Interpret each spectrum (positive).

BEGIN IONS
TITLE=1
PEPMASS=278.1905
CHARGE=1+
80.9483 22
84.0813 22 C5H10N+
91.0547 84 C7H7+
105.0702 69 C8H9+
117.0701 57 C9H9+
155.0853 15 C12H11+
191.0855 30 C15H11+
204.0434 27
233.1328 79 C18H17+
278.1903 100 C20H24N+ (precursor)
END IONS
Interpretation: Ion formula C20H24N+; adduct and structure open. (p = 1.00). Retention time: 536 s.

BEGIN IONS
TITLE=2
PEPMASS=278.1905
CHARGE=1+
84.0814 24 C5H10N+
91.0547 80 C7H7+
105.0703 69 C8H9+
117.0701 55 C9H9+
155.0860 20 C12H11+
191.0854 30 C15H11+
204.0435 32
233.1325 73 C18H17+
234.1352 20
278.1902 100 C20H24N+ (precursor)
END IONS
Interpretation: Ion formula C20H24N+; adduct and structure open. (p = 1.00). Retention time: 541 s.

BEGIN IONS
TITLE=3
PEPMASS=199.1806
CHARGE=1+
72.0450 5 C3H6NO+
74.0970 100 C4H12N+
75.1002 5
83.0861 7 C6H11+
100.0761 29 C5H10NO+
128.9500 4
199.1805 20 C11H23N2O+ (precursor)
END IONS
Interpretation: Likely formula C11H22N2O ([M+H]+, ion C11H23N2O+). (p = 0.95). Retention time: 557 s.
Possible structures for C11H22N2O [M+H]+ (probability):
3-cyclohexyl-1,1-diethylurea, CCN(CC)C(=O)NC1CCCCC1 (0.20)
other (0.80)

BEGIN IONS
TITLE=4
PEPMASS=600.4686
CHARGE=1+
57.0706 8 C4H9+
71.0862 5 C5H11+
74.0968 4
85.1015 4 C6H13+
87.0445 6
89.0602 100 C4H9O2+
133.0861 44 C6H13O3+
177.1120 11 C8H17O4+
220.2418 5
END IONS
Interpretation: Polidocanol, C30H62O10, [M+NH4]+, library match (level 2). SMILES CCCCCCCCCCCCOCCOCCOCCOCCOCCOCCOCCOCCOCCO The spectrum does not place double bonds or branches. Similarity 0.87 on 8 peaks. Retention time: 572 s.

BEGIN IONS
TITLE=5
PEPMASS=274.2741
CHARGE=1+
57.0705 6 C4H9+
70.0655 8
71.0858 5 C5H11+
73.0290 10 C3H5O2+
80.9481 4
88.0761 15
106.0866 13
224.0587 4
256.2632 11 C16H34NO+
274.2739 100 C16H36NO2+ (precursor)
END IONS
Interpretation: Ion formula C16H36NO2+; adduct and structure open. (p = 1.00). Retention time: 561 s.

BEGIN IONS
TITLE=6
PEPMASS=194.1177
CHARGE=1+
57.0707 7 C4H9+
58.0657 35 C3H8N+
81.0706 6 C6H9+
89.0601 9
95.0861 8 C7H11+
113.9641 7
135.0441 89 C8H7O2+
136.0472 7
149.0597 10 C9H9O2+
194.1174 100 C11H16NO2+ (precursor)
END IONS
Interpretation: Ion formula C11H16NO2+; adduct and structure open. (p = 0.99). Retention time: 562 s.
Possible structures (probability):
(3-carboxyphenyl)methyl-trimethylazanium, C[N+](C)(C)Cc1cccc(C(=O)O)c1 as [M]+ (0.22)
(4-carboxyphenyl)methyl-trimethylazanium, C[N+](C)(C)Cc1ccc(C(=O)O)cc1 as [M]+ (0.17)
1,3-Benzodioxolylbutanamine, CCC(N)Cc1ccc2c(c1)OCO2 as [M+H]+ (0.11)
C[N+](C)(C)CC(=O)c1ccc(O)cc1 as [M]+ (in silico) (0.03)
other (0.47)

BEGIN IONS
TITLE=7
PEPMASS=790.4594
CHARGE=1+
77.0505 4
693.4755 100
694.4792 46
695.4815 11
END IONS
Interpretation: Unassigned. Retention time: 554 s.

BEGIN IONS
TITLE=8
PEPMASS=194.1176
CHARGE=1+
57.0704 9 C4H9+
58.0658 31 C3H8N+
81.0702 6 C6H9+
89.0602 23
95.0494 5 C6H7O+
107.0852 5 C8H11+
113.9635 8
135.0440 97 C8H7O2+
136.0475 7
194.1175 100 C11H16NO2+ (precursor)
END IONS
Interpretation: Ion formula C11H16NO2+; adduct and structure open. (p = 1.00). Retention time: 580 s.
Possible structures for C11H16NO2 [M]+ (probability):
(4-carboxyphenyl)methyl-trimethylazanium, C[N+](C)(C)Cc1ccc(C(=O)O)cc1 (0.15)
other (0.85)

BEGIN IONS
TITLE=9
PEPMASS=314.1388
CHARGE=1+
74.0970 4 C4H12N+
187.1115 7 C13H15O+
268.0968 100 C16H14NO3+
269.1001 22
286.1071 12 C16H16NO4+
END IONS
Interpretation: Coumarin 314, CCOC(=O)c1cc2cc3c4c(c2oc1=O)CCCN4CCC3; C18H19NO4, [M+H]+. No standard was run. Likely class: Coumarins and derivatives. (p = 0.91). Retention time: 545 s.
Possible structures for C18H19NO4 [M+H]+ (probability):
Coumarin 314, CCOC(=O)c1cc2cc3c4c(c2oc1=O)CCCN4CCC3 (0.91)
other (0.09)

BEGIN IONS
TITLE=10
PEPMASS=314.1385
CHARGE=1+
74.0968 4 C4H12N+
187.1114 5 C13H15O+
268.0967 100 C16H14NO3+
269.0997 20
286.1074 12 C16H16NO4+
299.1994 6
END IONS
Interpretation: Coumarin 314, CCOC(=O)c1cc2cc3c4c(c2oc1=O)CCCN4CCC3; C18H19NO4, [M+H]+. No standard was run. (p = 0.90). Retention time: 556 s.
Possible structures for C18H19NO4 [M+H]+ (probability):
Coumarin 314, CCOC(=O)c1cc2cc3c4c(c2oc1=O)CCCN4CCC3 (0.90)
other (0.10)

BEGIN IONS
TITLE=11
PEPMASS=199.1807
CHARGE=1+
57.0342 6 C3H5O+
72.0451 10 C3H6NO+
74.0970 100 C4H12N+
75.1004 5
83.0861 8 C6H11+
100.0760 28 C5H10NO+
128.9510 4
199.1811 24 C11H23N2O+ (precursor)
END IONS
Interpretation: Likely formula C11H22N2O ([M+H]+, ion C11H23N2O+). (p = 0.95). Retention time: 546 s.
Possible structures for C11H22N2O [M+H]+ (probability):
3-cyclohexyl-1,1-diethylurea, CCN(CC)C(=O)NC1CCCCC1 (0.20)
other (0.80)

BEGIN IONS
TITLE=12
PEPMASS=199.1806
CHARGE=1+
72.0448 7 C3H6NO+
74.0970 100 C4H12N+
75.1003 5
83.0859 7 C6H11+
100.0762 26 C5H10NO+
199.1807 24 C11H23N2O+ (precursor)
END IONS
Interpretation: Likely formula C11H22N2O ([M+H]+, ion C11H23N2O+). Likely class: Organic carbonic acids and derivatives. (p = 0.95). Retention time: 568 s.
Possible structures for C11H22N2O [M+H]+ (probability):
3-cyclohexyl-1,1-diethylurea, CCN(CC)C(=O)NC1CCCCC1 (0.20)
other (0.80)

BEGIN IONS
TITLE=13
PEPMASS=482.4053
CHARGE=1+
57.0706 27 C4H9+
71.0861 23 C5H11+
74.0971 53
85.1015 17 C6H13+
89.0602 100
133.0860 42
177.1115 13
216.9983 14
217.0250 30
283.1738 13
END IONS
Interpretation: Ion formula C25H56NO7+; adduct and structure open. (p = 0.95). Retention time: 587 s.

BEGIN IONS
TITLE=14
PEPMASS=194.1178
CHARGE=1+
58.0658 27 C3H8N+
89.0601 8
95.0494 9 C6H7O+
95.0859 8 C7H11+
109.9588 10
113.9637 7
131.9513 8
135.0441 86 C8H7O2+
170.9730 8
194.1175 100 C11H16NO2+ (precursor)
END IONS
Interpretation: Likely formula C11H15NO2 ([M+H]+, ion C11H16NO2+). (p = 0.94). Retention time: 544 s.

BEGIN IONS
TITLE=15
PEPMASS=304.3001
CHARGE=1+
57.0705 9 C4H9+
58.0658 26 C3H8N+
71.0858 5 C5H11+
80.0500 18 C5H6N+
90.9773 34
91.0547 74 C7H7+
92.0580 8
121.1008 5 C9H13+
212.2375 33 C14H30N+
304.2998 100 C21H38N+ (precursor)
END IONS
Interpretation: Benzododecinium, CCCCCCCCCCCC[N+](C)(C)Cc1ccccc1 or a close isomer (C21H38N, [M]+). (p = 0.91). Retention time: 548 s.
Possible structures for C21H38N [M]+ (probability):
Benzododecinium, CCCCCCCCCCCC[N+](C)(C)Cc1ccccc1 (0.91)
other (0.09)

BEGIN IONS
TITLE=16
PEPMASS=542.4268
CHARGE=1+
51.9203 5
57.0707 5 C4H9+
74.0969 25
89.0602 100 C4H9O2+
90.0627 5
133.0861 41 C6H13O3+
177.1120 14 C8H17O4+
END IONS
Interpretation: Ion formula C27H60NO9+; adduct and structure open. (p = 0.99). Retention time: 550 s.

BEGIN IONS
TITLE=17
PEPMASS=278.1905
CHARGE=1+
84.0812 19 C5H10N+
91.0547 73 C7H7+
105.0702 64 C8H9+
117.0702 51 C9H9+
155.0859 16 C12H11+
191.0859 27 C15H11+
204.0439 23
218.1086 16 C17H14+•
233.1325 65 C18H17+
278.1903 100 C20H24N+ (precursor)
END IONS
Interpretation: Ion formula C20H24N+; adduct and structure open. Likely class: Dibenzocycloheptenes. (p = 1.00). Retention time: 563 s.

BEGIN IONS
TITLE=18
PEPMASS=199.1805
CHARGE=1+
72.0450 8 C3H6NO+
74.0970 100 C4H12N+
83.0860 6 C6H11+
100.0761 29 C5H10NO+
199.1802 20 C11H23N2O+ (precursor)
END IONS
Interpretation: Likely formula C11H22N2O ([M+H]+, ion C11H23N2O+). (p = 0.96). Retention time: 579 s.
Possible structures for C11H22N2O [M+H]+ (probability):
3-cyclohexyl-1,1-diethylurea, CCN(CC)C(=O)NC1CCCCC1 (0.20)
other (0.80)

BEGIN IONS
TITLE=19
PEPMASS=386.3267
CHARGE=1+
57.0706 10 C4H9+
74.0970 100 C4H12N+
81.0705 6 C6H9+
89.0602 9
163.0275 5
268.0973 22
269.0990 6
307.3795 5
END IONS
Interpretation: Ion formula C22H44NO4+; adduct and structure open. (p = 0.99). Retention time: 564 s.

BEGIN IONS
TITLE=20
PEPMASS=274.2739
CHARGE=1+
57.0705 37 C4H9+
71.0861 22 C5H11+
73.0290 12 C3H5O2+
85.1017 14 C6H13+
88.0761 13
89.0601 27
106.0863 10
107.0706 14
217.8513 9
274.2737 100 C16H36NO2+ (precursor)
END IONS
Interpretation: Ion formula C16H36NO2+; adduct and structure open. (p = 1.00). Retention time: 584 s.

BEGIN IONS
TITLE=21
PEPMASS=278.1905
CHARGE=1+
84.0814 26 C5H10N+
91.0547 78 C7H7+
105.0703 62 C8H9+
117.0701 56 C9H9+
124.0874 17
191.0858 29 C15H11+
204.0443 23
233.1326 69 C18H17+
234.1357 19
278.1903 100 C20H24N+ (precursor)
END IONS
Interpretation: Ion formula C20H24N+; adduct and structure open. (p = 1.00). Retention time: 547 s.

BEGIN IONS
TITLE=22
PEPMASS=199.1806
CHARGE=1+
55.0549 4 C4H7+
57.0342 5 C3H5O+
72.0448 9 C3H6NO+
74.0970 100 C4H12N+
75.1002 5
83.0860 5 C6H11+
100.0761 32 C5H10NO+
125.0022 5
128.9508 4
199.1806 23 C11H23N2O+ (precursor)
END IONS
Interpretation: Likely formula C11H22N2O ([M+H]+, ion C11H23N2O+). (p = 0.97). Retention time: 536 s.
Possible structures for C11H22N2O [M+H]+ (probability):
3-cyclohexyl-1,1-diethylurea, CCN(CC)C(=O)NC1CCCCC1 (0.45)
other (0.55)

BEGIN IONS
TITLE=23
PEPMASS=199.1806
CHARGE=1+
72.0450 7 C3H6NO+
74.0970 100 C4H12N+
75.1005 4
83.0862 10 C6H11+
100.0760 28 C5H10NO+
199.1807 22 C11H23N2O+ (precursor)
END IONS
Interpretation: Likely formula C11H22N2O ([M+H]+, ion C11H23N2O+). Likely class: Organic carbonic acids and derivatives. (p = 0.95). Retention time: 552 s.
Possible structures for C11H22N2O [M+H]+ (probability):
3-cyclohexyl-1,1-diethylurea, CCN(CC)C(=O)NC1CCCCC1 (0.20)
other (0.80)

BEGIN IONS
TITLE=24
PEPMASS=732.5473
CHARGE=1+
57.0707 28 C4H9+
71.0863 22 C5H11+
73.0655 8 C4H9O+
74.0970 7
85.1017 17 C6H13+
87.0446 8 C4H7O2+
89.0603 100 C4H9O2+
99.1174 6 C7H15+
133.0861 31 C6H13O3+
177.1118 8 C8H17O4+
END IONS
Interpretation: Likely formula C36H74O13 ([M+NH4]+, ion C36H78NO13+). (p = 0.90). Retention time: 570 s.
Possible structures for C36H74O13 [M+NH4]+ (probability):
CCCCCCCCCCCCOCCOCCOCCOCCOCCOCCOCCOCCOCCOCCOCCOCCO (0.46)
other (0.54)

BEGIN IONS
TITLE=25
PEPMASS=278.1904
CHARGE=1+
84.0813 20 C5H10N+
91.0547 83 C7H7+
105.0702 71 C8H9+
117.0702 61 C9H9+
155.0857 20 C12H11+
191.0856 34 C15H11+
204.0435 29
233.1322 83 C18H17+
234.1350 16
278.1902 100 C20H24N+ (precursor)
END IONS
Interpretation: Ion formula C20H24N+; adduct and structure open. (p = 1.00). Retention time: 552 s.

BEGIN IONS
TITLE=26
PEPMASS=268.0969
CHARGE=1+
57.0706 3
74.0970 4
81.0702 3 C6H9+
98.9844 6
109.1016 3
149.0958 2
184.1124 5 C13H14N+
212.1071 22 C14H14NO+
213.1102 3
268.0966 100 C16H14NO3+ (precursor)
END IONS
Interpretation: Ion formula C16H14NO3+; adduct and structure open. (p = 0.96). Retention time: 539 s.
Possible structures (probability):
Coumarin 343, O=C(O)c1cc2cc3c4c(c2oc1=O)CCCN4CCC3 as [M+H-H2O]+ (0.30)
Cc1cc(=O)oc2c1c(=O)n1c3c(cccc23)CCC1 as [M+H]+ (0.05)
other (0.65)

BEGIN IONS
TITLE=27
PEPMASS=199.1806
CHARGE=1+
72.0448 7 C3H6NO+
74.0970 100 C4H12N+
83.0859 8 C6H11+
100.0761 34 C5H10NO+
128.9505 4
199.1804 21 C11H23N2O+ (precursor)
END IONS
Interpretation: Likely formula C11H22N2O ([M+H]+, ion C11H23N2O+). (p = 0.95). Retention time: 563 s.
Possible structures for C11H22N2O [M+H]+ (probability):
3-cyclohexyl-1,1-diethylurea, CCN(CC)C(=O)NC1CCCCC1 (0.20)
other (0.80)

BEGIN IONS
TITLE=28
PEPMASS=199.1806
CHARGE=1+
72.0447 8 C3H6NO+
74.0970 100 C4H12N+
75.1004 5
83.0860 6 C6H11+
100.0760 30 C5H10NO+
199.1806 23 C11H23N2O+ (precursor)
END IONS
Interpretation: Likely formula C11H22N2O ([M+H]+, ion C11H23N2O+). (p = 0.95). Retention time: 574 s.
Possible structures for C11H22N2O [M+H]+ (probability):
3-cyclohexyl-1,1-diethylurea, CCN(CC)C(=O)NC1CCCCC1 (0.20)
other (0.80)

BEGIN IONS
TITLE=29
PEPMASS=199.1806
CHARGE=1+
72.0450 6 C3H6NO+
74.0970 100 C4H12N+
75.1004 5
83.0861 7 C6H11+
100.0761 31 C5H10NO+
125.0030 5
128.9511 5
199.1806 22 C11H23N2O+ (precursor)
END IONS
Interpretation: Likely formula C11H22N2O ([M+H]+, ion C11H23N2O+). Likely class: Organic carbonic acids and derivatives. (p = 0.94). Retention time: 541 s.
Possible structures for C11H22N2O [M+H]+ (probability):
3-cyclohexyl-1,1-diethylurea, CCN(CC)C(=O)NC1CCCCC1 (0.20)
other (0.80)

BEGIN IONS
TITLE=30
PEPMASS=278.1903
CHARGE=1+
84.0813 22 C5H10N+
91.0547 72 C7H7+
105.0702 62 C8H9+
117.0701 55 C9H9+
149.0232 17
191.0856 30 C15H11+
204.0441 18
233.1323 73 C18H17+
234.1350 16
278.1902 100 C20H24N+ (precursor)
END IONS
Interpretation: Ion formula C20H24N+; adduct and structure open. (p = 1.00). Retention time: 581 s.

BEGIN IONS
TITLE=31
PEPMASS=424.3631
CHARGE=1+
57.0705 17 C4H9+
69.0705 5 C5H9+
71.0862 12 C5H11+
74.0970 73
85.1018 9 C6H13+
89.0602 100
90.9773 6
133.0861 49
177.1128 6
239.1484 18 C10H23O6+
END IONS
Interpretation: Ion formula C22H50NO6+; adduct and structure open. (p = 0.98). Retention time: 586 s.

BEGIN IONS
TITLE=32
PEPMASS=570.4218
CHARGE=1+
57.0706 8 C4H9+
74.0969 14
87.0445 35 C4H7O2+
89.0602 100 C4H9O2+
103.0394 79 C4H7O3+
131.0705 13 C6H11O3+
133.0860 46 C6H13O3+
147.0654 9 C6H11O4+
177.1120 9 C8H17O4+
303.3161 7
END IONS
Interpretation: Likely formula C28H56O10 ([M+NH4]+, ion C28H60NO10+). (p = 0.97). Retention time: 573 s.
Possible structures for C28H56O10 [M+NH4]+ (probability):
CCCCCCCCCCCCOC(=O)COCCOCCOCCOCCOCCOCCOCCO (in silico) (0.12)
CCCCCCCCCCCCOCCOCCOCCOCCOCCOCCOCCOCC(=O)O (0.05)
other (0.83)

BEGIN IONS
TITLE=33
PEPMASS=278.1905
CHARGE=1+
84.0813 25 C5H10N+
91.0547 81 C7H7+
105.0702 66 C8H9+
117.0701 68 C9H9+
155.0855 18 C12H11+
191.0857 32 C15H11+
204.0435 24
233.1323 78 C18H17+
234.1351 17
278.1903 100 C20H24N+ (precursor)
END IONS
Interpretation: Ion formula C20H24N+; adduct and structure open. (p = 1.00). Retention time: 558 s.

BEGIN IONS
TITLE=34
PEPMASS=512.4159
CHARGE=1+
57.0706 13 C4H9+
71.0861 9 C5H11+
74.0969 8
85.1016 7 C6H13+
89.0602 100 C4H9O2+
90.0632 5
133.0860 47 C6H13O3+
177.1122 9 C8H17O4+
327.2010 4 C14H31O8+
END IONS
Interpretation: Likely formula C26H54O8 ([M+NH4]+, ion C26H58NO8+). (p = 0.92). Retention time: 581 s.
Possible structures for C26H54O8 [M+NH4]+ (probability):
Dodecylheptaglycol, CCCCCCCCCCCCOCCOCCOCCOCCOCCOCCOCCO (0.32)
CCCCCCCCCCC(C)OCCOCCOCCOCCOCCOCCOCCO (in silico) (0.04)
other (0.64)

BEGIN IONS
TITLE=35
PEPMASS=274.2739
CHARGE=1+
57.0706 11 C4H9+
70.0656 6
73.0288 8 C3H5O2+
81.0704 4 C6H9+
88.0761 16
106.0863 14
216.9329 5
216.9590 13
256.2633 7 C16H34NO+
274.2737 100 C16H36NO2+ (precursor)
END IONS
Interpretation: Ion formula C16H36NO2+; adduct and structure open. (p = 1.00). Retention time: 556 s.

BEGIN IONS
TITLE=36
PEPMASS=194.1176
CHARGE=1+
58.0658 33 C3H8N+
81.0702 6 C6H9+
89.0600 14
95.0857 7 C7H11+
135.0440 79 C8H7O2+
135.1165 7 C10H15+
136.0472 9
149.0595 6 C9H9O2+
167.0700 7
194.1175 100 C11H16NO2+ (precursor)
END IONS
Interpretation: Ion formula C11H16NO2+; adduct and structure open. (p = 1.00). Retention time: 574 s.
Possible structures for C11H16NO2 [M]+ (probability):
(4-carboxyphenyl)methyl-trimethylazanium, C[N+](C)(C)Cc1ccc(C(=O)O)cc1 (0.15)
other (0.85)

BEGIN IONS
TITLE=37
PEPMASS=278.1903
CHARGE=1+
84.0813 23 C5H10N+
91.0547 75 C7H7+
105.0702 61 C8H9+
117.0702 54 C9H9+
149.0232 42
191.0854 28 C15H11+
204.0435 21
218.1092 17 C17H14+•
233.1325 76 C18H17+
278.1902 100 C20H24N+ (precursor)
END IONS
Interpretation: Ion formula C20H24N+; adduct and structure open. (p = 1.00). Retention time: 576 s.

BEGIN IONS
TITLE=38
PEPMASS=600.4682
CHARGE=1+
57.0706 8 C4H9+
71.0860 8 C5H11+
74.0968 6
87.0444 5 C4H7O2+
89.0602 100 C4H9O2+
90.0632 6
133.0859 47 C6H13O3+
134.0889 5
177.1127 10 C8H17O4+
220.2534 8
END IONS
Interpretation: Ion formula C30H66NO10+; adduct and structure open. Likely class: Organooxygen compounds. (p = 0.99). Retention time: 578 s.

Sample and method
MS platform: Q Exactive HF
Preparation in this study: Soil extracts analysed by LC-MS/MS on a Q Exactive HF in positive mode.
Run type: pooled QC
Project: Tuebingen Forest Soil Meta-Metabolome
